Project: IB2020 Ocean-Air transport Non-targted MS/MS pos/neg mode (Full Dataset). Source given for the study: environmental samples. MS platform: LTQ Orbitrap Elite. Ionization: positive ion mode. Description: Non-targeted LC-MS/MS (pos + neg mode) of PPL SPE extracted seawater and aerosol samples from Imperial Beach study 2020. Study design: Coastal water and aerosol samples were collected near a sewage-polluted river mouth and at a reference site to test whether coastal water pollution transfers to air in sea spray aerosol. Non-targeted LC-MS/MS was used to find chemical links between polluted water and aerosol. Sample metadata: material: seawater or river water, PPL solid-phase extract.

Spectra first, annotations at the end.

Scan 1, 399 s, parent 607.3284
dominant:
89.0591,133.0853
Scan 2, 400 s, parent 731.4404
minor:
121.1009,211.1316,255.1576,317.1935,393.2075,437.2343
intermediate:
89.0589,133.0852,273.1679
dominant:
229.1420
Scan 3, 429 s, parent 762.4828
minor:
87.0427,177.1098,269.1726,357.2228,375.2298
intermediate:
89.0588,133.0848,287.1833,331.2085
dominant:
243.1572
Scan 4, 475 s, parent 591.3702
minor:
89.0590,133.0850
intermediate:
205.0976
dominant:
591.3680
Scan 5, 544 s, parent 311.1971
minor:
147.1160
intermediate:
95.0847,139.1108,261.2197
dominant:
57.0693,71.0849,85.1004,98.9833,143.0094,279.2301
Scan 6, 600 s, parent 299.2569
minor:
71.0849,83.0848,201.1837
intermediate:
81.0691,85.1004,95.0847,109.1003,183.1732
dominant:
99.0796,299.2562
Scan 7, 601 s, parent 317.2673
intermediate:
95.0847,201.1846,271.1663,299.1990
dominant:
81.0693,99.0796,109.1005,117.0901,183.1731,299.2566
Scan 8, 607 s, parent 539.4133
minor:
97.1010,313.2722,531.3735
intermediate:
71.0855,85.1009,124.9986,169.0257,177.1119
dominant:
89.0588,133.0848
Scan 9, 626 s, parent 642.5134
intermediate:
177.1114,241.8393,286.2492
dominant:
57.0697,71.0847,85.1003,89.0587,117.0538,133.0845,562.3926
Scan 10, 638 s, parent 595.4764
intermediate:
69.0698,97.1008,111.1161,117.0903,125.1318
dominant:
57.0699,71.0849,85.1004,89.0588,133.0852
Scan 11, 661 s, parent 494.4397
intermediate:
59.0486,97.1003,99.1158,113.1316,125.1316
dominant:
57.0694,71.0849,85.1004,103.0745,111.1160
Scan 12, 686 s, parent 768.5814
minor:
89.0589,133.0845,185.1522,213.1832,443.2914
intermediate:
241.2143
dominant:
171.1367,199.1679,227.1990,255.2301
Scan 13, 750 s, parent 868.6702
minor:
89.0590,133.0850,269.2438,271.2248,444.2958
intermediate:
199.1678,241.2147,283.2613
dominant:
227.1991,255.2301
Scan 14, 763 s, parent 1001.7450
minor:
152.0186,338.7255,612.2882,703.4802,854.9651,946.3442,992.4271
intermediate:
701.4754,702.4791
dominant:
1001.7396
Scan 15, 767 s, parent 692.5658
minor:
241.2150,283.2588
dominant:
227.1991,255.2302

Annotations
1 (607.3284): C27H52NaO13+; most likely C27H52O13 as [M+Na]+. No structure assigned. This ion alone may not settle the call. Confidence 0.92.
Peak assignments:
133.0853 C6H13O3+
89.0591 C4H9O2+
2 (731.4404): The ion is C34H67O16+. This ion alone may not settle the call.
Peak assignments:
317.1935 C16H29O6+
273.1679 C14H25O5+
255.1576 C14H23O4+
229.1420 C12H21O4+
211.1316 C12H19O3+
133.0852 C6H13O3+
89.0589 C4H9O2+
3 (762.4828): C35H72NO16+; most likely C35H68O16 as [M+NH4]+. No structure assigned. Confidence 0.94.
Possible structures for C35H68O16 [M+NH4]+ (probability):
O=C(O)CCCCCCCCCC(=O)OCCOCCOCCOCCOCCOCCOCCOCCOCCOCCOCCOCCO (in silico) 0.19
something else 0.81
Peak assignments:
331.2085 C17H31O6+
287.1833 C15H27O5+
269.1726 C15H25O4+
243.1572 C13H23O4+
133.0848 C6H13O3+
89.0588 C4H9O2+
4 (591.3702): C28H56NaO11+; most likely C28H56O11 as [M+Na]+. No structure assigned. Likely class: Fatty Acyls. This ion alone may not settle the call.
Peak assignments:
591.3680 precursor
133.0850 C6H13O3+
89.0590 C4H9O2+
5 (311.1971): C14H32O5P+; most likely C14H31O5P as [M+H]+. No structure assigned.
Peak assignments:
147.1160 C11H15+
143.0094 C2H8O5P+
139.1108 C9H15O+
98.9833 H4O4P+
95.0847 C7H11+
85.1004 C6H13+
71.0849 C5H11+
57.0693 C4H9+
6 (299.2569): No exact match. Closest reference: MG 12:0 ([M+H-H2O]+ 257.2111), shifted by +42.0470 (+C3H6). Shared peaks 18, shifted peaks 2. That gives C18H35O3+. The link is tentative. Possibly an in-source product of 7.
Peak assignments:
299.2562 precursor
201.1837 C12H25O2+ loss of C6H10O
183.1732 C12H23O+
109.1003 C8H13+
99.0796 C6H11O+
95.0847 C7H11+
85.1004 C6H13+
83.0848 C6H11+
81.0691 C6H9+
71.0849 C5H11+
7 (317.2673): C18H37O4+; most likely C18H36O4 as [M+H]+. No structure assigned. Likely class: Fatty Acyls. Confidence 0.98.
Peak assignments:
299.2566 C18H35O3+ loss of H2O
183.1731 C12H23O+
117.0901 C6H13O2+
109.1005 C8H13+
99.0796 C6H11O+
95.0847 C7H11+
81.0693 C6H9+
8 (539.4133): C28H59O9+; most likely C28H58O9 as [M+H]+. No structure assigned. Likely class: Organooxygen compounds.
Possible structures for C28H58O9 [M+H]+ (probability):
Octaethylene glycol monododecyl ether, CCCCCCCCCCCCOCCOCCOCCOCCOCCOCCOCCOCCO 0.49
CCCCCCOCCOCCOCCOCCOCCOCCOCCOCCOCCCCCC 0.09
something else 0.42
Peak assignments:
133.0848 C6H13O3+
97.1010 C7H13+
89.0588 C4H9O2+
85.1009 C6H13+
71.0855 C5H11+
9 (642.5134): C33H72NO10+; most likely C33H68O10 as [M+NH4]+. No structure assigned. Confidence 1.00.
Possible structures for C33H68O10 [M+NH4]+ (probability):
CCCCCCCCCCCCCCCOCCOCCOCCOCCOCCOCCOCCOCCOCCO 0.46
CCCCCCCCCCCCCOCC(CC)OCCOCCOCCOCCOCCOCCOCCOCCO 0.09
something else 0.45
Peak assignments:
177.1114 C8H17O4+
133.0845 C6H13O3+
117.0538 C5H9O3+
89.0587 C4H9O2+
85.1003 C6H13+
71.0847 C5H11+
57.0697 C4H9+
10 (595.4764): C32H67O9+; most likely C32H66O9 as [M+H]+. No structure assigned. Likely class: Organooxygen compounds.
Possible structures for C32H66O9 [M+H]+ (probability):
CCCCCCCCCCCCCCCCOCCOCCOCCOCCOCCOCCOCCOCCO 0.49
something else 0.51
Peak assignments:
125.1318 C9H17+
117.0903 C6H13O2+
111.1161 C8H15+
97.1008 C7H13+
85.1004 C6H13+
71.0849 C5H11+
69.0698 C5H9+
57.0699 C4H9+
11 (494.4397): C27H60NO6+; most likely C27H56O6 as [M+NH4]+. No structure assigned. Likely class: Organooxygen compounds. Confidence 0.95.
Peak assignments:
125.1316 C9H17+
113.1316 C8H17+
111.1160 C8H15+
103.0745 C5H11O2+
99.1158 C7H15+
97.1003 C7H13+
85.1004 C6H13+
71.0849 C5H11+
59.0486 C3H7O+
57.0694 C4H9+
12 (768.5814): C40H82NO12+; most likely C40H78O12 as [M+NH4]+. No structure assigned. Likely class: Glycerolipids. Confidence 0.96.
Possible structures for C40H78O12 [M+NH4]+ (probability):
CCCCCCCCCCCC(=O)OCCOCCOCCOCCOCCOCCOCCOCCOCCOC(=O)CCCCCCCCC 0.44
CCCCCCCCCCCCCC(=O)OCCOCCOCCOCCOCCOCCOCCOCCOCCOC(=O)CCCCCCC (in silico) 0.08
something else 0.48
Peak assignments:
255.2301 C16H31O2+
241.2143 C15H29O2+
227.1990 C14H27O2+
199.1679 C12H23O2+
185.1522 C11H21O2+
171.1367 C10H19O2+
89.0589 C4H9O2+
13 (868.6702): C46H94NO13+; most likely C46H90O13 as [M+NH4]+. No structure assigned. Likely class: Glycerolipids.
Possible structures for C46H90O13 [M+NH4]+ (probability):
CCCCCCCCCCCCCC(=O)OCCOCCOCCOCCOCCOCCOCCOCCOCCOCCOC(=O)CCCCCCCCCCC (in silico) 0.22
something else 0.78
Peak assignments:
283.2613 C18H35O2+
255.2301 C16H31O2+
241.2147 C15H29O2+
227.1991 C14H27O2+
199.1678 C12H23O2+
14 (1001.7450): No annotation.
15 (692.5658): C38H78NO9+; most likely C38H74O9 as [M+NH4]+. No structure assigned. Confidence 0.90.
Possible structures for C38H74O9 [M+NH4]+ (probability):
CCCCCCCCCCCCCC(=O)OCCOCCOCCOCCOCCOCCOC(=O)CCCCCCCCCCC (in silico) 0.22
something else 0.78
Peak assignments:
255.2302 C16H31O2+
227.1991 C14H27O2+
